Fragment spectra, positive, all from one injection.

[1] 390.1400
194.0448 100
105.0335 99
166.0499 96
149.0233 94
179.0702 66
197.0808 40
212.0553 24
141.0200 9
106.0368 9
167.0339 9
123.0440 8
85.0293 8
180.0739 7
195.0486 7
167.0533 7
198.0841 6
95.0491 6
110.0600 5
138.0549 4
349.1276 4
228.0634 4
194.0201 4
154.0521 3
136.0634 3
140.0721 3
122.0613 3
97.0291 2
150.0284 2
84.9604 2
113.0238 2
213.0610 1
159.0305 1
Composition C16H24NO10+; not identified further. Likely class: Organooxygen compounds. Elutes at 2.1 min.
Fragment ions: 85.0293: C4H5O2+ | 95.0491: C6H7O+ | 105.0335: C7H5O+ | 123.0440: C7H7O2+ | 149.0233: C8H5O3+ | 166.0499: C8H8NO3+ | 167.0339: C8H7O4+ | 179.0702: C10H11O3+ | 194.0448: C9H8NO4+ | 197.0808: C10H13O4+ | 212.0553: C9H10NO5+

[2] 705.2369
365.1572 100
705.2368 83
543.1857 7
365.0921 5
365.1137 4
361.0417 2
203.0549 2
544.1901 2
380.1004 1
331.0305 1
C32H42NaO16+; most likely C32H42O16 as [M+Na]+. No structure assigned. Elutes at 2.2 min.

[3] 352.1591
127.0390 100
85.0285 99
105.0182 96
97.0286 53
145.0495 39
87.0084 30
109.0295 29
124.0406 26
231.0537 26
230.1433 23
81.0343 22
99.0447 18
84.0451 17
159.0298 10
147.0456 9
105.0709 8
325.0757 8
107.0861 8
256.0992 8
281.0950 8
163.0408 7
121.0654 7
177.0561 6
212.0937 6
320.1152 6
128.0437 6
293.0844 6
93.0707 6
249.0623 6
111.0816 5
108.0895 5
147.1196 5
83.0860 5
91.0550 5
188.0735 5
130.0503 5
C14H26NO9+; most likely C14H22O9 as [M+NH4]+. No structure assigned. Elutes at 2.2 min.
Fragment ions: 81.0343: C5H5O+ | 83.0860: C6H11+ | 85.0285: C4H5O2+ | 87.0084: C3H3O3+ | 91.0550: C7H7+ | 93.0707: C7H9+ | 97.0286: C5H5O2+ | 99.0447: C5H7O2+ | 105.0182: C3H5O4+ | 105.0709: C8H9+ | 107.0861: C8H11+ | 109.0295: C6H5O2+ | 111.0816: C7H11O+ | 121.0654: C8H9O+ | 127.0390: C6H7O3+ | 145.0495: C6H9O4+ | 159.0298: C6H7O5+ | 249.0623: C9H13O8+

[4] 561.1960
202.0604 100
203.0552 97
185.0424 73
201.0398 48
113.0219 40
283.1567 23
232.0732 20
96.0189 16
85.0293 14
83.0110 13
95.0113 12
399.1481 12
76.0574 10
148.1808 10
[M+Na]+ of C26H34O12; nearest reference c1(OC(CO)C(OC2OC(CO)C(O)C(O)C2O)c2ccc(OC)c(O)c2)ccc(C=CCO)cc1OC, or a close isomer. Compound class: Organic oxygen compounds > Organooxygen compounds. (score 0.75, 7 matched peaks). Elutes at 2.2 min.
Fragment ions: 113.0219: C3H6NaO3+ | 185.0424: C6H10NaO5+ | 201.0398: C8H9O6+ | 202.0604: C10H11NaO3+• | 203.0552: C8H11O6+

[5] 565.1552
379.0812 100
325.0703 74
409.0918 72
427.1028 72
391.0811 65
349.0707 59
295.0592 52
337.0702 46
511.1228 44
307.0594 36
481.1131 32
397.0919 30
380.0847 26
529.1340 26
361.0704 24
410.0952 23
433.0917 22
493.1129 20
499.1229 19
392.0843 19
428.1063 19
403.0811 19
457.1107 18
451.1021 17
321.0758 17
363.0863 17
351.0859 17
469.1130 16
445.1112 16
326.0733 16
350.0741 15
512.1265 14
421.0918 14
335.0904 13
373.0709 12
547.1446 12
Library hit: Isoschaftoside; C26H28O14; [M+H]+; O1C(CO)C(O)C(O)C(O)C1c1c(O)c(C2OCC(O)C(O)C2O)c(O)c2c(=O)cc(-c3ccc(O)cc3)oc12. Regioisomers cannot be ruled out by MS2. (Flavonoids). Elutes at 2.3 min.
Fragment ions: 295.0592: C17H11O5+ | 307.0594: C18H11O5+ | 321.0758: C19H13O5+ | 325.0703: C18H13O6+ | 335.0904: C20H15O5+ | 337.0702: C19H13O6+ | 351.0859: C20H15O6+ | 397.0919: C21H17O8+ | 403.0811: C23H15O7+ | 421.0918: C23H17O8+ | 427.1028: C22H19O9+ | 433.0917: C24H17O8+ | 445.1112: C22H21O10+ | 451.1021: C24H19O9+ | 457.1107: C23H21O10+ | 469.1130: C24H21O10+ (loss of C2H8O4) | 481.1131: C25H21O10+ (loss of CH8O4) | 493.1129: C26H21O10+ (loss of H8O4) | 499.1229: C25H23O11+ (loss of CH6O3) | 511.1228: C26H23O11+ (loss of 3 H2O) | 529.1340: C26H25O12+ (loss of 2 H2O) | 547.1446: C26H27O13+ (loss of H2O)

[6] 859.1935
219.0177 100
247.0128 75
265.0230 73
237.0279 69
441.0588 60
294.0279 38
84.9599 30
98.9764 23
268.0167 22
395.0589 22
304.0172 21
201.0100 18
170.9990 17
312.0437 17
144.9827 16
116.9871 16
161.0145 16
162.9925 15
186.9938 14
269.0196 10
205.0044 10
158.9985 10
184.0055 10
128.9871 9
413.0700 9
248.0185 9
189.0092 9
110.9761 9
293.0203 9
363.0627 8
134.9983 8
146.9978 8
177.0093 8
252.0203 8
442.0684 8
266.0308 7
Not annotated. Elutes at 2.4 min.

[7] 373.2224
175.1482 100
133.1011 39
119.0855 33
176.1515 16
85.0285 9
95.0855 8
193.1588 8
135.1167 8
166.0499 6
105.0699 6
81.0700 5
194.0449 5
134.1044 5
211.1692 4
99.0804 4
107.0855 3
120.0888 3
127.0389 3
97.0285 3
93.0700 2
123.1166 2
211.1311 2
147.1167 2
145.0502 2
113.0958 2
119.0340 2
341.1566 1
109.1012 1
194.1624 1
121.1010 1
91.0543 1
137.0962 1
Level 3: related to the [M+H]+ ion of Linarionoside B, CC1=C(CCC(C)OC2OC(CO)C(O)C(O)C2O)C(C)(C)CC(O)C1, with -H2 (-2.0157 Da). (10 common, 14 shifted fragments) Formula C19H32O7, [M+H]+. Treat the relationship as a lead only. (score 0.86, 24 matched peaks). Elutes at 2.5 min.
Fragment ions: 81.0700: C6H9+ | 85.0285: C4H5O2+ | 91.0543: C7H7+ | 93.0700: C7H9+ | 95.0855: C7H11+ | 97.0285: C5H5O2+ | 99.0804: C6H11O+ | 105.0699: C8H9+ | 107.0855: C8H11+ | 109.1012: C8H13+ | 113.0958: C7H13O+ | 119.0855: C9H11+ | 121.1010: C9H13+ | 123.1166: C9H15+ | 127.0389: C6H7O3+ | 133.1011: C10H13+ | 135.1167: C10H15+ | 137.0962: C9H13O+ | 145.0502: C6H9O4+ | 147.1167: C11H15+ | 175.1482: C13H19+ | 193.1588: C13H21O+ | 211.1692: C13H23O2+

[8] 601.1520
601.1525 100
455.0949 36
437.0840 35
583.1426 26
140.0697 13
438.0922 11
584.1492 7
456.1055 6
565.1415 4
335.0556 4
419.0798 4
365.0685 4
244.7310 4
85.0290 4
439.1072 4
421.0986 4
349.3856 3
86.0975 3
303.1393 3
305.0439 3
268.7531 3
C27H30NaO14+; most likely C27H30O14 as [M+Na]+. No structure assigned. Likely class: Flavonoids. Elutes at 2.5 min.
Fragment ions: 85.0290: C4H5O2+ | 303.1393: C21H19O2+ | 335.0556: C19H11O6+ | 365.0685: C11H18NaO12+ | 421.0986: C16H21O13+ | 437.0840: C21H18NaO9+ | 438.0922: C21H19NaO9+• | 455.0949: C21H20NaO10+ | 583.1426: C27H28NaO13+ (loss of H2O) | 584.1492: C27H29NaO13+• | 601.1525: precursor
Ranked candidates for C27H30O14 [M+Na]+: Vitexin-2''-O-rhamnoside, CC1OC(OC2C(c3c(O)cc(O)c4c(=O)cc(-c5ccc(O)cc5)oc34)OC(CO)C(O)C2O)C(O)C(O)C1O 0.10 | other 0.90

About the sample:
Species: Zea mays with Bacillus subtilis
Acquired on: Q-Exactive
Preparation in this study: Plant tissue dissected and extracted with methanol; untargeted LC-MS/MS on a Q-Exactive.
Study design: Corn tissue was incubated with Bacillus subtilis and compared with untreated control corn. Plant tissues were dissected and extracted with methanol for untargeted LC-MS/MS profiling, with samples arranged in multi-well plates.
Extract: methanol
Material: corn plant tissue
Treatment: Bacillus subtilis inoculation
Dataset: Corn-Bacillus Interaction V
Repository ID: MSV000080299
